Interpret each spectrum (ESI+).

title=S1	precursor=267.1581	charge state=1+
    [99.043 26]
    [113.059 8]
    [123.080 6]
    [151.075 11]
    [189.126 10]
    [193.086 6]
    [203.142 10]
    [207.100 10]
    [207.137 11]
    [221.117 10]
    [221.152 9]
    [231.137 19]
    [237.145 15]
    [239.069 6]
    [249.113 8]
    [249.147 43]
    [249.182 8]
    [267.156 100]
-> The ion is C15H23O4+. RT = 336 s.
Peak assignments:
  267.156 C15H23O4+ (precursor)
  249.147 C15H21O3+
  231.137 C15H19O2+
  221.152 C14H21O2+
  221.117 C13H17O3+
  207.137 C13H19O2+
  207.100 C12H15O3+
  203.142 C14H19O+
  193.086 C11H13O3+
  189.126 C13H17O+
  151.075 C9H11O2+
  123.080 C8H11O+
  113.059 C6H9O2+
  99.043 C5H7O2+

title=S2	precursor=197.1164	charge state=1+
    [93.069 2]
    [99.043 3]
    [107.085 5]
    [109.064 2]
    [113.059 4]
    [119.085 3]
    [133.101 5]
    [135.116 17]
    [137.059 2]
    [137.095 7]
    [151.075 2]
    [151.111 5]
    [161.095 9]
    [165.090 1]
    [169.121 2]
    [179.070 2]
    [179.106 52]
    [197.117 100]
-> [M+H]+ of C11H16O3. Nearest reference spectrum Loliolide, CC1(C)CC(O)CC2(C)OC(=O)C=C12; the fit is partial, so an isomer is as likely. Compound class: Benzofurans. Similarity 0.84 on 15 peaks. RT = 254 s.
Peak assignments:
  197.117 C11H17O3+ (precursor)
  179.106 C11H15O2+
  169.121 C10H17O2+
  161.095 C11H13O+
  151.111 C10H15O+
  151.075 C9H11O2+
  137.095 C9H13O+
  137.059 C8H9O2+
  135.116 C10H15+
  133.101 C10H13+
  119.085 C9H11+
  113.059 C6H9O2+
  109.064 C7H9O+
  107.085 C8H11+
  99.043 C5H7O2+
  93.069 C7H9+

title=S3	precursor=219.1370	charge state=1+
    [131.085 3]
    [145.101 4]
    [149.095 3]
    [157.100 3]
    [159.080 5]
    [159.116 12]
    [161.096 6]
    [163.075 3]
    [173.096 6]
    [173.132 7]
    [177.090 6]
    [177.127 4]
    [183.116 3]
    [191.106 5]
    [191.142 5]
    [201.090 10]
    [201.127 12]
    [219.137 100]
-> The ion is C14H19O2+. RT = 368 s.
Peak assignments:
  219.137 C14H19O2+ (precursor)
  201.127 C14H17O+
  191.142 C13H19O+
  191.106 C12H15O2+
  183.116 C14H15+
  177.127 C12H17O+
  177.090 C11H13O2+
  173.132 C13H17+
  173.096 C12H13O+
  163.075 C10H11O2+
  161.096 C11H13O+
  159.116 C12H15+
  159.080 C11H11O+
  157.100 C12H13+
  149.095 C10H13O+
  145.101 C11H13+
  131.085 C10H11+

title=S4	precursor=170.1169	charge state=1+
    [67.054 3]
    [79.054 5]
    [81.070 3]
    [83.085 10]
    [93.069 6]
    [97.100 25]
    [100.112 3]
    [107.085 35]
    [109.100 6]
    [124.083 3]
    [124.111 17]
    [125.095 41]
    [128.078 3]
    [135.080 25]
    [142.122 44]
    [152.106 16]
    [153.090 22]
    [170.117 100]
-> The ion is C9H16NO2+. RT = 292 s.
Peak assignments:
  170.117 C9H16NO2+ (precursor)
  153.090 C9H13O2+
  152.106 C9H14NO+
  142.122 C8H16NO+
  135.080 C9H11O+
  125.095 C8H13O+
  124.111 C8H14N+
  109.100 C8H13+
  107.085 C8H11+
  100.112 C6H14N+
  97.100 C7H13+
  93.069 C7H9+
  83.085 C6H11+
  81.070 C6H9+
  79.054 C6H7+
  67.054 C5H7+

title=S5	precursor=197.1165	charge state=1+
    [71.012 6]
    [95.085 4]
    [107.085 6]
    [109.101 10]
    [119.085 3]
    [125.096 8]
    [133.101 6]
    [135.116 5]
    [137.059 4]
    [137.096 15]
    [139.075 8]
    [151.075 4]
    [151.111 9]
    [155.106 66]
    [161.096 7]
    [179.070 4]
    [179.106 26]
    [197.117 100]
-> The ion is C11H17O3+. RT = 280 s.
Peak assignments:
  197.117 C11H17O3+ (precursor)
  179.106 C11H15O2+
  161.096 C11H13O+
  155.106 C9H15O2+
  151.111 C10H15O+
  151.075 C9H11O2+
  139.075 C8H11O2+
  137.096 C9H13O+
  137.059 C8H9O2+
  135.116 C10H15+
  133.101 C10H13+
  125.096 C8H13O+
  119.085 C9H11+
  109.101 C8H13+
  107.085 C8H11+
  95.085 C7H11+
  71.012 C3H3O2+

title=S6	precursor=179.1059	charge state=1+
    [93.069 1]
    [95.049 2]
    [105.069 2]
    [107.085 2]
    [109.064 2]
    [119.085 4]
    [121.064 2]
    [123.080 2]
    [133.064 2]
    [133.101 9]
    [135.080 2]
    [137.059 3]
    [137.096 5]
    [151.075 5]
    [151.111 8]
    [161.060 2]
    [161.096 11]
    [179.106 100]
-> The ion is C11H15O2+. RT = 260 s.
Structure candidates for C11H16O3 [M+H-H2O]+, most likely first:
  Loliolide, CC1(C)CC(O)CC2(C)OC(=O)C=C12 (0.12)
  none of these (0.88)
Peak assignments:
  179.106 C11H15O2+ (precursor)
  161.096 C11H13O+
  151.111 C10H15O+
  151.075 C9H11O2+
  137.096 C9H13O+
  137.059 C8H9O2+
  135.080 C9H11O+
  133.101 C10H13+
  133.064 C9H9O+
  123.080 C8H11O+
  121.064 C8H9O+
  119.085 C9H11+
  109.064 C7H9O+
  107.085 C8H11+
  105.069 C8H9+
  95.049 C6H7O+
  93.069 C7H9+

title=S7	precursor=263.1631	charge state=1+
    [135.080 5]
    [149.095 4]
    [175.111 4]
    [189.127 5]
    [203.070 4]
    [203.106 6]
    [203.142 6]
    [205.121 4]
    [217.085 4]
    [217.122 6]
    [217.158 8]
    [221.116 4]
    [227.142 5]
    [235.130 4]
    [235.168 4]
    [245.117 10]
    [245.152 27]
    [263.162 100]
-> Ion C16H23O3+, likely [M+H]+ of C16H22O3; structure open. RT = 341 s.
Peak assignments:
  263.162 C16H23O3+ (precursor)
  245.152 C16H21O2+
  235.168 C15H23O2+
  227.142 C16H19O+
  221.116 C13H17O3+
  217.158 C15H21O+
  217.122 C14H17O2+
  205.121 C13H17O2+
  203.142 C14H19O+
  203.106 C13H15O2+
  189.127 C13H17O+
  175.111 C12H15O+
  149.095 C10H13O+
  135.080 C9H11O+

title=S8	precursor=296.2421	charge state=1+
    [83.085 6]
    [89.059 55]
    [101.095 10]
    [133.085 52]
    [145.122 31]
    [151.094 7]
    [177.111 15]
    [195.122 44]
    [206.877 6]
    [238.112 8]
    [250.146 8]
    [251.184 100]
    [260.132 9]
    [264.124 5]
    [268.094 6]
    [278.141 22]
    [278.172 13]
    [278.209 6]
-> Ion C14H34NO5+, likely [M+NH4]+ of C14H30O5; structure open. RT = 306 s.
Structure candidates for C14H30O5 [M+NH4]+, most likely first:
  1-[2-[2-[2-(2-ethoxyethoxy)ethoxy]ethoxy]ethoxy]butane, CCCCOCCOCCOCCOCCOCC (0.36)
  none of these (0.64)
Peak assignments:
  251.184 C12H27O5+
  195.122 C8H19O5+
  145.122 C8H17O2+
  133.085 C6H13O3+
  101.095 C6H13O+
  89.059 C4H9O2+
  83.085 C6H11+

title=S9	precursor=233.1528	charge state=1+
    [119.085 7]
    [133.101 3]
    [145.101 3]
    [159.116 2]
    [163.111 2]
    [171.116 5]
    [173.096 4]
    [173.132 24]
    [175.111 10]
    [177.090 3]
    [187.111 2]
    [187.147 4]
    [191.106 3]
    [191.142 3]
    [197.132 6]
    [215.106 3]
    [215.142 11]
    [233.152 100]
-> The ion is C15H21O2+. RT = 373 s.
Peak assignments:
  233.152 C15H21O2+ (precursor)
  215.142 C15H19O+
  197.132 C15H17+
  191.142 C13H19O+
  191.106 C12H15O2+
  187.147 C14H19+
  187.111 C13H15O+
  177.090 C11H13O2+
  175.111 C12H15O+
  173.132 C13H17+
  173.096 C12H13O+
  171.116 C13H15+
  163.111 C11H15O+
  159.116 C12H15+
  145.101 C11H13+
  133.101 C10H13+
  119.085 C9H11+

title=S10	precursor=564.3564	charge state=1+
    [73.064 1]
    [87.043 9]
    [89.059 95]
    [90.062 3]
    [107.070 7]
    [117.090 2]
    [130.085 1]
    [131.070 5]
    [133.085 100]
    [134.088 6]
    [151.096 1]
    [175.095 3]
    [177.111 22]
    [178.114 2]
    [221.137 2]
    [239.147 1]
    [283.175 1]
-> Formula C24H50O13, ion [M+NH4]+. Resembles dodecaethylene glycol (OCCOCCOCCOCCOCCOCCOCCOCCOCCOCCOCCOCCO) but not peak for peak; possibly an isomer. (Organic oxygen compounds / Organooxygen compounds). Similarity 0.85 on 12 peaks. RT = 240 s.
Peak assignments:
  221.137 C10H21O5+
  177.111 C8H17O4+
  175.095 C8H15O4+
  133.085 C6H13O3+
  131.070 C6H11O3+
  117.090 C6H13O2+
  89.059 C4H9O2+
  87.043 C4H7O2+
  73.064 C4H9O+

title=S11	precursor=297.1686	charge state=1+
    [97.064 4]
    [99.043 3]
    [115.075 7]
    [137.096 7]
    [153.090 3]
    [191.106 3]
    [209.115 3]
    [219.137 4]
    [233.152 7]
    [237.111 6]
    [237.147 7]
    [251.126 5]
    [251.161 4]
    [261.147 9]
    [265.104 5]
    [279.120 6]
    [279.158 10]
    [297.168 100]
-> The ion is C16H25O5+. RT = 300 s.
Peak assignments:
  297.168 C16H25O5+ (precursor)
  279.158 C16H23O4+
  261.147 C16H21O3+
  237.147 C14H21O3+
  237.111 C13H17O4+
  233.152 C15H21O2+
  219.137 C14H19O2+
  209.115 C12H17O3+
  191.106 C12H15O2+
  153.090 C9H13O2+
  137.096 C9H13O+
  115.075 C6H11O2+
  99.043 C5H7O2+
  97.064 C6H9O+

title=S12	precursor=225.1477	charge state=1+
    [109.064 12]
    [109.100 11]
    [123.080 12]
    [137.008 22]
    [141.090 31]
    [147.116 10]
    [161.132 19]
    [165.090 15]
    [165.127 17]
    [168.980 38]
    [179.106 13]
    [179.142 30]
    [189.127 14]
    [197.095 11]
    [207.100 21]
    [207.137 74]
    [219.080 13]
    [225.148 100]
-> Ion C13H21O3+, likely [M+H]+ of C13H20O3; structure open. RT = 378 s.
Peak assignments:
  225.148 C13H21O3+ (precursor)
  207.137 C13H19O2+
  189.127 C13H17O+
  179.142 C12H19O+
  179.106 C11H15O2+
  165.127 C11H17O+
  165.090 C10H13O2+
  161.132 C12H17+
  147.116 C11H15+
  141.090 C8H13O2+
  123.080 C8H11O+
  109.100 C8H13+
  109.064 C7H9O+

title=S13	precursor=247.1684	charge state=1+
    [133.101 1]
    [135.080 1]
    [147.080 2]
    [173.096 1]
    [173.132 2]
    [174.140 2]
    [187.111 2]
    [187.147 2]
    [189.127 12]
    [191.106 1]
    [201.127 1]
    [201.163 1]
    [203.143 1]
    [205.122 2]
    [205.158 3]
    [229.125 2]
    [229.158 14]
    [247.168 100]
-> The ion is C16H23O2+. RT = 372 s.
Peak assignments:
  247.168 C16H23O2+ (precursor)
  229.158 C16H21O+
  205.158 C14H21O+
  205.122 C13H17O2+
  203.143 C14H19O+
  201.163 C15H21+
  201.127 C14H17O+
  191.106 C12H15O2+
  189.127 C13H17O+
  187.147 C14H19+
  187.111 C13H15O+
  174.140 C13H18+•
  173.132 C13H17+
  173.096 C12H13O+
  147.080 C10H11O+
  135.080 C9H11O+
  133.101 C10H13+

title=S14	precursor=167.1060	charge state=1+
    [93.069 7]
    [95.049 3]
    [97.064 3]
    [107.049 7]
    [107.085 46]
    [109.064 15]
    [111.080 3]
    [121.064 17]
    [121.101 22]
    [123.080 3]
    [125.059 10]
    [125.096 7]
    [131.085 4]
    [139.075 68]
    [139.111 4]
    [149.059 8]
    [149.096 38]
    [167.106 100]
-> The ion is C10H15O2+. RT = 234 s.
Peak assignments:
  167.106 C10H15O2+ (precursor)
  149.096 C10H13O+
  139.111 C9H15O+
  139.075 C8H11O2+
  131.085 C10H11+
  125.096 C8H13O+
  125.059 C7H9O2+
  123.080 C8H11O+
  121.101 C9H13+
  121.064 C8H9O+
  111.080 C7H11O+
  109.064 C7H9O+
  107.085 C8H11+
  107.049 C7H7O+
  97.064 C6H9O+
  95.049 C6H7O+
  93.069 C7H9+

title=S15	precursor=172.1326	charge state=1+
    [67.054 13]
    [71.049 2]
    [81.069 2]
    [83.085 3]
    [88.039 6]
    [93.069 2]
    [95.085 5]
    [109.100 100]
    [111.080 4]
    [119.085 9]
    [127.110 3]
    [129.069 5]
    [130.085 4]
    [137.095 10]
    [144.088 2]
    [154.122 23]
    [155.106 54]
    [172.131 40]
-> The ion is C9H18NO2+. Class: Lactones. RT = 308 s.
Peak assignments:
  172.131 C9H18NO2+ (precursor)
  155.106 C9H15O2+
  154.122 C9H16NO+
  137.095 C9H13O+
  119.085 C9H11+
  109.100 C8H13+
  95.085 C7H11+
  88.039 C3H6NO2+
  67.054 C5H7+

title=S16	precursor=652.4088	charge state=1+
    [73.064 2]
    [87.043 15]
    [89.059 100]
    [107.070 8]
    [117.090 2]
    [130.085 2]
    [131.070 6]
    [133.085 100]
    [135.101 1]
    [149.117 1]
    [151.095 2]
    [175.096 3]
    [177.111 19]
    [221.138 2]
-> Tentative: HO-PEG14-OH (C28H58O15, [M+NH4]+), OCCOCCOCCOCCOCCOCCOCCOCCOCCOCCOCCOCCOCCOCCO, or a close isomer. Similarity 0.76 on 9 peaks. RT = 256 s.
Peak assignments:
  177.111 C8H17O4+
  175.096 C8H15O4+
  133.085 C6H13O3+
  131.070 C6H11O3+
  117.090 C6H13O2+
  89.059 C4H9O2+
  87.043 C4H7O2+
  73.064 C4H9O+

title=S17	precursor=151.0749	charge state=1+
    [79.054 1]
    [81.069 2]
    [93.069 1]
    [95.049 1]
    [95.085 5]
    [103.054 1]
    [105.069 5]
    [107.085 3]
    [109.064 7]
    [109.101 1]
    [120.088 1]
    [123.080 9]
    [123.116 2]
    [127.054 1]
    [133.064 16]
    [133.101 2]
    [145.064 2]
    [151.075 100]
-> The ion is C9H11O2+. RT = 304 s.
Peak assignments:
  151.075 C9H11O2+ (precursor)
  133.064 C9H9O+
  123.080 C8H11O+
  109.064 C7H9O+
  107.085 C8H11+
  105.069 C8H9+
  103.054 C8H7+
  95.085 C7H11+
  95.049 C6H7O+
  93.069 C7H9+
  81.069 C6H9+
  79.054 C6H7+

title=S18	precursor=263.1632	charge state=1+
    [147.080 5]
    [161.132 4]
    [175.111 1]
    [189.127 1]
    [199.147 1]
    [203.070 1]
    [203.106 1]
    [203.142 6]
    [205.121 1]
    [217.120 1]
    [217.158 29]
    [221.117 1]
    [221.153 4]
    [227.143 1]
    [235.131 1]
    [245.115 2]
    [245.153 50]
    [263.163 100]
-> The ion is C16H23O3+. RT = 313 s.
Peak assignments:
  263.163 C16H23O3+ (precursor)
  245.153 C16H21O2+
  221.153 C14H21O2+
  217.158 C15H21O+
  203.142 C14H19O+
  161.132 C12H17+
  147.080 C10H11O+

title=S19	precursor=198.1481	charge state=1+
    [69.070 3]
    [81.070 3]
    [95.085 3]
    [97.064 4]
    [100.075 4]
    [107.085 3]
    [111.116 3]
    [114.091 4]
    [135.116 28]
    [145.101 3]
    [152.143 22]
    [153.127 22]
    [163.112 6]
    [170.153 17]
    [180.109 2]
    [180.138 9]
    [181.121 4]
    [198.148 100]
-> The ion is C11H20NO2+. RT = 302 s.
Peak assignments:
  198.148 C11H20NO2+ (precursor)
  181.121 C11H17O2+
  180.138 C11H18NO+
  170.153 C10H20NO+
  163.112 C11H15O+
  153.127 C10H17O+
  152.143 C10H18N+
  145.101 C11H13+
  135.116 C10H15+
  114.091 C6H12NO+
  111.116 C8H15+
  107.085 C8H11+
  100.075 C5H10NO+
  97.064 C6H9O+
  95.085 C7H11+
  81.070 C6H9+
  69.070 C5H9+

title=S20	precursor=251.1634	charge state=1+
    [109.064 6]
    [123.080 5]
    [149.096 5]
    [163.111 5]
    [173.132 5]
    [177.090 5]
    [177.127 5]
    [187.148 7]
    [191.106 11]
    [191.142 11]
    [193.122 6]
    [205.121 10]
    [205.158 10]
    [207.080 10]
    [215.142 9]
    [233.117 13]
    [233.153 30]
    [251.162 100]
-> Ion C15H23O3+, likely [M+H]+ of C15H22O3; structure open. RT = 380 s.
Peak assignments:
  251.162 C15H23O3+ (precursor)
  233.153 C15H21O2+
  215.142 C15H19O+
  205.158 C14H21O+
  205.121 C13H17O2+
  193.122 C12H17O2+
  191.142 C13H19O+
  191.106 C12H15O2+
  187.148 C14H19+
  177.127 C12H17O+
  177.090 C11H13O2+
  173.132 C13H17+
  163.111 C11H15O+
  149.096 C10H13O+
  123.080 C8H11O+
  109.064 C7H9O+

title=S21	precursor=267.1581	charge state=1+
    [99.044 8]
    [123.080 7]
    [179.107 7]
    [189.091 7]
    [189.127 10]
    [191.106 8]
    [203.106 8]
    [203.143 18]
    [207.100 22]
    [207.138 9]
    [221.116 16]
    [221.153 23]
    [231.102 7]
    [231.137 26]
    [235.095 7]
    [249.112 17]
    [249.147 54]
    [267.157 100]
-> The ion is C15H23O4+. RT = 303 s.
Peak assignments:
  267.157 C15H23O4+ (precursor)
  249.147 C15H21O3+
  231.137 C15H19O2+
  221.153 C14H21O2+
  221.116 C13H17O3+
  207.138 C13H19O2+
  207.100 C12H15O3+
  203.143 C14H19O+
  203.106 C13H15O2+
  191.106 C12H15O2+
  189.127 C13H17O+
  189.091 C12H13O2+
  179.107 C11H15O2+
  123.080 C8H11O+
  99.044 C5H7O2+

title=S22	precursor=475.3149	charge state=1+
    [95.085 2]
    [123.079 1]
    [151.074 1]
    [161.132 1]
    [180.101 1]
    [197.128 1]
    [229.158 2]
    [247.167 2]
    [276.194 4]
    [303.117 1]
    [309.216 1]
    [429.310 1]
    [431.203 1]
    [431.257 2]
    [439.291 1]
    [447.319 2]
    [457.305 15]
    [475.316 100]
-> The ion is C27H43N2O5+. RT = 378 s.
Peak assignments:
  475.316 C27H43N2O5+ (precursor)
  457.305 C27H41N2O4+
  447.319 C26H43N2O4+
  429.310 C26H41N2O3+
  309.216 C17H29N2O3+
  276.194 C17H26NO2+
  229.158 C16H21O+
  197.128 C10H17N2O2+
  180.101 C10H14NO2+
  161.132 C12H17+
  151.074 C9H11O2+
  123.079 C8H11O+
  95.085 C7H11+

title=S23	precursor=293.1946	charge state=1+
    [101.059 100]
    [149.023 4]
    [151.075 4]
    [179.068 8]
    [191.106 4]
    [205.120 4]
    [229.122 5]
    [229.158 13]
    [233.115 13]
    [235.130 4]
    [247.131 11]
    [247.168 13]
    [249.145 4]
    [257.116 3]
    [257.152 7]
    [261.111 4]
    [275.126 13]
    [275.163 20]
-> The ion is C14H29O6+. RT = 339 s.
Peak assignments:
  151.075 C9H11O2+
  101.059 C5H9O2+

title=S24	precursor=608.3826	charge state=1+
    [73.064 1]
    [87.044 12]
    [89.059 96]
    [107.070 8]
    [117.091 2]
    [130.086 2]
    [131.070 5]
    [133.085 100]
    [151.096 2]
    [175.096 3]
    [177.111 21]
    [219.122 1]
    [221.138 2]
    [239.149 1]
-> Tentative: HO-PEG13-OH (C26H54O14, [M+NH4]+), OCCOCCOCCOCCOCCOCCOCCOCCOCCOCCOCCOCCOCCO, or a close isomer. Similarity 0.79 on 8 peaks. RT = 247 s.
Peak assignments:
  221.138 C10H21O5+
  219.122 C10H19O5+
  177.111 C8H17O4+
  133.085 C6H13O3+
  117.091 C6H13O2+
  89.059 C4H9O2+
  87.044 C4H7O2+
  73.064 C4H9O+

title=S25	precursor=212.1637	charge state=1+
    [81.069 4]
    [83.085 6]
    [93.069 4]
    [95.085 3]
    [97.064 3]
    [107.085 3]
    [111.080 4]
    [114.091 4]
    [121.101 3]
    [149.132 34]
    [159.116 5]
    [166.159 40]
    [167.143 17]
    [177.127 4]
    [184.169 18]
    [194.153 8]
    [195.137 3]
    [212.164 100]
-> The ion is C12H22NO2+. RT = 344 s.
Peak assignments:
  212.164 C12H22NO2+ (precursor)
  195.137 C12H19O2+
  194.153 C12H20NO+
  184.169 C11H22NO+
  177.127 C12H17O+
  167.143 C11H19O+
  166.159 C11H20N+
  159.116 C12H15+
  149.132 C11H17+
  121.101 C9H13+
  114.091 C6H12NO+
  111.080 C7H11O+
  107.085 C8H11+
  97.064 C6H9O+
  95.085 C7H11+
  93.069 C7H9+
  83.085 C6H11+
  81.069 C6H9+

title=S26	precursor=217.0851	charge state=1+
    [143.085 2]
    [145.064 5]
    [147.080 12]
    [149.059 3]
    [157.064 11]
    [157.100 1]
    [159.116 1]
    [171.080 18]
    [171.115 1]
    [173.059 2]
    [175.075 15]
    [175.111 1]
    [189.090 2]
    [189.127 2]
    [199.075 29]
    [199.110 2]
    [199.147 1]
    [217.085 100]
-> The ion is C13H13O3+. RT = 376 s.
Peak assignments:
  217.085 C13H13O3+ (precursor)
  199.075 C13H11O2+
  189.090 C12H13O2+
  175.075 C11H11O2+
  173.059 C11H9O2+
  171.080 C12H11O+
  157.064 C11H9O+
  149.059 C9H9O2+
  147.080 C10H11O+
  145.064 C10H9O+
  143.085 C11H11+

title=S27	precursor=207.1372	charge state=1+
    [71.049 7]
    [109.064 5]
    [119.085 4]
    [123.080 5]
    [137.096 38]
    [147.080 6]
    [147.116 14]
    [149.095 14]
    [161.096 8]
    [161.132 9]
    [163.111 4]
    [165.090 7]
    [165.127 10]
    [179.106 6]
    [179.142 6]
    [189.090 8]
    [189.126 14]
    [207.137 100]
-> The ion is C13H19O2+. RT = 343 s.
Peak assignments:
  207.137 C13H19O2+ (precursor)
  189.126 C13H17O+
  179.142 C12H19O+
  179.106 C11H15O2+
  165.127 C11H17O+
  165.090 C10H13O2+
  163.111 C11H15O+
  161.132 C12H17+
  161.096 C11H13O+
  149.095 C10H13O+
  147.116 C11H15+
  147.080 C10H11O+
  137.096 C9H13O+
  123.080 C8H11O+
  119.085 C9H11+
  109.064 C7H9O+
  71.049 C4H7O+

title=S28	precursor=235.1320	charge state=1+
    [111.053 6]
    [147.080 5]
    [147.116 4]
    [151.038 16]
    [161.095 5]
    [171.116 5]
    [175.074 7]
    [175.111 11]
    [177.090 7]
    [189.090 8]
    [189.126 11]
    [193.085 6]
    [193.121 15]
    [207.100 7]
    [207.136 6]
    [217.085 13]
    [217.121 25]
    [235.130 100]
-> The ion is C14H19O3+. RT = 268 s.
Peak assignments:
  235.130 C14H19O3+ (precursor)
  217.121 C14H17O2+
  207.136 C13H19O2+
  207.100 C12H15O3+
  193.121 C12H17O2+
  193.085 C11H13O3+
  189.126 C13H17O+
  189.090 C12H13O2+
  177.090 C11H13O2+
  175.111 C12H15O+
  175.074 C11H11O2+
  171.116 C13H15+
  161.095 C11H13O+
  151.038 C8H7O3+
  147.116 C11H15+
  147.080 C10H11O+

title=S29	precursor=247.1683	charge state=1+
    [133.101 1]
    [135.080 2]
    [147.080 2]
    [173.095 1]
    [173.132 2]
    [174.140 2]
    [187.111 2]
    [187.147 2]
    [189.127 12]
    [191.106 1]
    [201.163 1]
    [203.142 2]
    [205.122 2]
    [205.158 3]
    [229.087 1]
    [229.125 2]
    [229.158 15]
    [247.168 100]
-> The ion is C16H23O2+. RT = 346 s.
Peak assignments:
  247.168 C16H23O2+ (precursor)
  229.158 C16H21O+
  205.158 C14H21O+
  205.122 C13H17O2+
  203.142 C14H19O+
  201.163 C15H21+
  191.106 C12H15O2+
  189.127 C13H17O+
  187.147 C14H19+
  187.111 C13H15O+
  174.140 C13H18+•
  173.132 C13H17+
  173.095 C12H13O+
  147.080 C10H11O+
  135.080 C9H11O+
  133.101 C10H13+

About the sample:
Source given for the study: environmental samples
Instrument: LTQ Orbitrap Elite
Study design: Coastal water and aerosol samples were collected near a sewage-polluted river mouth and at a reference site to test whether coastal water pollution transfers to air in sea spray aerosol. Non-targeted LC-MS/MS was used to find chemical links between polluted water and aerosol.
Material: sea spray aerosol on filter
Data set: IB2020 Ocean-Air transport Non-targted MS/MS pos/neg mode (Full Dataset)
